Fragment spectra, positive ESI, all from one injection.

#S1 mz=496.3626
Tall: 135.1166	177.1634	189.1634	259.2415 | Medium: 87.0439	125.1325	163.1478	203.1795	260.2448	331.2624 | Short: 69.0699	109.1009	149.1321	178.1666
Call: Likely formula C28H46O6 ([M+NH4]+, ion C28H50NO6+). Retention 8.8 min.
Peak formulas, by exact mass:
- m/z 331.2624 C22H35O2+ (C6H15NO4 lost)
- m/z 259.2415 C19H31+
- m/z 203.1795 C15H23+
- m/z 189.1634 C14H21+
- m/z 177.1634 C13H21+
- m/z 163.1478 C12H19+
- m/z 149.1321 C11H17+
- m/z 135.1166 C10H15+
- m/z 125.1325 C9H17+
- m/z 109.1009 C8H13+
- m/z 87.0439 C4H7O2+
- m/z 69.0699 C5H9+

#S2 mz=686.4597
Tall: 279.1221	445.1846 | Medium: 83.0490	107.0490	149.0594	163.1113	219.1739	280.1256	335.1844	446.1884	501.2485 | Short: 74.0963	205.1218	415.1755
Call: Likely formula C40H60O8 ([M+NH4]+, ion C40H64NO8+). Retention 8.9 min.
Peak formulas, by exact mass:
- m/z 501.2485 C28H37O8+ (C12H27N lost)
- m/z 445.1846 C24H29O8+
- m/z 335.1844 C19H27O5+
- m/z 279.1221 C15H19O5+
- m/z 219.1739 C15H23O+
- m/z 205.1218 C13H17O2+
- m/z 163.1113 C11H15O+
- m/z 149.0594 C9H9O2+
- m/z 107.0490 C7H7O+
- m/z 83.0490 C5H7O+
Ranked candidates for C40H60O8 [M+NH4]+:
- CC(C)(C)c1cc(CCC(=O)OCC2(COC(=O)CCc3cc(C(C)(C)C)c(O)c(C(C)(C)C)c3)COCOC2)cc(C(C)(C)C)c1O (in silico) 0.19
- CC(COC=O)(COC(=O)CCc1cc(C(C)(C)C)c(O)c(C(C)(C)C)c1)COC(=O)CCc1cc(C(C)(C)C)c(O)c(C(C)(C)C)c1 0.05
- not listed 0.76

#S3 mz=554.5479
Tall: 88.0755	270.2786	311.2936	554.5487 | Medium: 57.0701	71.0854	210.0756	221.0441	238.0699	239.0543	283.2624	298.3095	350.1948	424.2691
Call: The ion is C35H72NO3+. Retention 9.0 min.
Peak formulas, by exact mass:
- m/z 554.5487 precursor
- m/z 311.2936 C20H39O2+
- m/z 298.3095 C19H40NO+
- m/z 283.2624 C18H35O2+
- m/z 270.2786 C17H36NO+
- m/z 71.0854 C5H11+
- m/z 57.0701 C4H9+

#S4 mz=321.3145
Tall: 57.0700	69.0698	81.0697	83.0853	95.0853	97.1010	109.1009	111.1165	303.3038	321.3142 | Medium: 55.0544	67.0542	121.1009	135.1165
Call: The ion is C22H41O+. Retention 9.3 min.
Peak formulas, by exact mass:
- m/z 321.3142 precursor
- m/z 303.3038 C22H39+ (H2O lost)
- m/z 135.1165 C10H15+ (C12H26O lost)
- m/z 121.1009 C9H13+
- m/z 111.1165 C8H15+
- m/z 109.1009 C8H13+
- m/z 97.1010 C7H13+
- m/z 95.0853 C7H11+
- m/z 83.0853 C6H11+
- m/z 81.0697 C6H9+
- m/z 69.0698 C5H9+
- m/z 67.0542 C5H7+
- m/z 57.0700 C4H9+
- m/z 55.0544 C4H7+

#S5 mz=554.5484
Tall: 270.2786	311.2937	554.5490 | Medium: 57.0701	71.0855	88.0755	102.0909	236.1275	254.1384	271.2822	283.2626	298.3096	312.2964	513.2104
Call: The ion is C35H72NO3+. Retention 9.4 min.
Peak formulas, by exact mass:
- m/z 554.5490 precursor
- m/z 311.2937 C20H39O2+
- m/z 298.3096 C19H40NO+
- m/z 283.2626 C18H35O2+
- m/z 270.2786 C17H36NO+
- m/z 71.0855 C5H11+
- m/z 57.0701 C4H9+

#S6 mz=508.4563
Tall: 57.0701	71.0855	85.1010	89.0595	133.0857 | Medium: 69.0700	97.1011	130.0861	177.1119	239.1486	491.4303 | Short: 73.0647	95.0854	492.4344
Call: Likely formula C28H58O6 ([M+NH4]+, ion C28H62NO6+). Retention 9.5 min.
Peak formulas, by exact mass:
- m/z 491.4303 C28H59O6+ (NH3 lost)
- m/z 239.1486 C10H23O6+
- m/z 97.1011 C7H13+
- m/z 85.1010 C6H13+
- m/z 73.0647 C4H9O+
- m/z 71.0855 C5H11+
- m/z 69.0700 C5H9+
- m/z 57.0701 C4H9+
Ranked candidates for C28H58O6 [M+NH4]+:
- 2-[2-[2-[2-(2-octadecoxyethoxy)ethoxy]ethoxy]ethoxy]ethanol, CCCCCCCCCCCCCCCCCCOCCOCCOCCOCCOCCO 0.49
- not listed 0.51

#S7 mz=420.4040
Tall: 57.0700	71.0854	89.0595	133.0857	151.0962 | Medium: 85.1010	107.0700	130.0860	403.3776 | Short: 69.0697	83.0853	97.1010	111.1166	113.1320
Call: Likely formula C24H50O4 ([M+NH4]+, ion C24H54NO4+). Class: Organooxygen compounds. Retention 9.5 min.
Peak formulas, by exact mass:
- m/z 403.3776 C24H51O4+ (NH3 lost)
- m/z 151.0962 C6H15O4+
- m/z 107.0700 C4H11O3+
- m/z 85.1010 C6H13+
- m/z 71.0854 C5H11+
- m/z 57.0700 C4H9+
Ranked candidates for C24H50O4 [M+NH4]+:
- 2-[2-(2-octadecoxyethoxy)ethoxy]ethanol, CCCCCCCCCCCCCCCCCCOCCOCCOCCO 0.46
- CC(C)CCCCCCCCCCCCCCCOCCOCCOCCO (in silico) 0.06
- not listed 0.48

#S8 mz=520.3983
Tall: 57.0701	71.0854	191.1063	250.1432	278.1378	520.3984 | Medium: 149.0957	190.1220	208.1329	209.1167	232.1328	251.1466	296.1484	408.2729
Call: Best ion formula, uncertain: C31H54NO5+. Retention 9.6 min.
Peak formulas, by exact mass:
- m/z 520.3984 precursor
- m/z 408.2729 C23H38NO5+ (C8H16 lost)
- m/z 296.1484 C15H22NO5+
- m/z 278.1378 C15H20NO4+
- m/z 250.1432 C14H20NO3+
- m/z 232.1328 C14H18NO2+
- m/z 209.1167 C12H17O3+
- m/z 208.1329 C12H18NO2+
- m/z 191.1063 C12H15O2+
- m/z 190.1220 C12H16NO+
- m/z 149.0957 C10H13O+
- m/z 71.0854 C5H11+
- m/z 57.0701 C4H9+

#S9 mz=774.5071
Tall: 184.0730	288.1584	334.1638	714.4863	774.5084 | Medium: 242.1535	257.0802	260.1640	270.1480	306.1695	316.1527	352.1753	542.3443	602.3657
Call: phosphatidylcholine; PC 36:8; C44H72NO8P; [M+H]+. Retention 9.7 min.
Peak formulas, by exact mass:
- m/z 774.5084 precursor
- m/z 714.4863 C42H69NO6P+ (C2H4O2 lost)
- m/z 334.1638 C18H24NO5+
- m/z 316.1527 C18H22NO4+
- m/z 306.1695 C17H24NO4+
- m/z 288.1584 C17H22NO3+
- m/z 270.1480 C17H20NO2+
- m/z 260.1640 C16H22NO2+
- m/z 257.0802 C15H13O4+
- m/z 242.1535 C16H20NO+
- m/z 184.0730 C5H15NO4P+

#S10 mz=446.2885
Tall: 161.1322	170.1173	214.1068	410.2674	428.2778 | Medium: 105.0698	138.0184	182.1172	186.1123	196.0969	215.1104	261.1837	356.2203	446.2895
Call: Likely formula C26H39NO5 ([M+H]+, ion C26H40NO5+). Retention 9.9 min.
Peak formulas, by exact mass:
- m/z 446.2895 precursor
- m/z 428.2778 C26H38NO4+ (H2O lost)
- m/z 410.2674 C26H36NO3+ (2 H2O lost)
- m/z 356.2203 C22H30NO3+ (C4H10O2 lost)
- m/z 261.1837 C17H25O2+ (C9H15NO3 lost)
- m/z 214.1068 C10H16NO4+
- m/z 196.0969 C10H14NO3+
- m/z 186.1123 C9H16NO3+
- m/z 182.1172 C10H16NO2+
- m/z 170.1173 C9H16NO2+
- m/z 161.1322 C12H17+
- m/z 138.0184 C6H4NO3+
- m/z 105.0698 C8H9+

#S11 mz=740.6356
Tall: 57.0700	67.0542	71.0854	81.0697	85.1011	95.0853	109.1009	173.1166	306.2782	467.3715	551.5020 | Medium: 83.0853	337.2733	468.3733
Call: The ion is C44H86NO7+. Retention 9.9 min.
Peak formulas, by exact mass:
- m/z 551.5020 C35H67O4+ (C9H19NO3 lost)
- m/z 467.3715 C28H51O5+
- m/z 337.2733 C21H37O3+
- m/z 306.2782 C20H36NO+
- m/z 173.1166 C9H17O3+
- m/z 109.1009 C8H13+
- m/z 95.0853 C7H11+
- m/z 85.1011 C6H13+
- m/z 83.0853 C6H11+
- m/z 81.0697 C6H9+
- m/z 71.0854 C5H11+
- m/z 67.0542 C5H7+
- m/z 57.0700 C4H9+

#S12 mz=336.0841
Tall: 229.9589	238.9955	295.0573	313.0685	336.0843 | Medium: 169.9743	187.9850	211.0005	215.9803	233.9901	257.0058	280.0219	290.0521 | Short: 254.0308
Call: No annotation. Retention 10.4 min.

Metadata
Acquired on: Q Exactive
Run details: material: altertoxin II; method: C18 reverse phase, positive ESI, Q Exactive; run type: standard; extract: ethyl acetate
Dataset: Chemical and Genetic Fungal Diversity
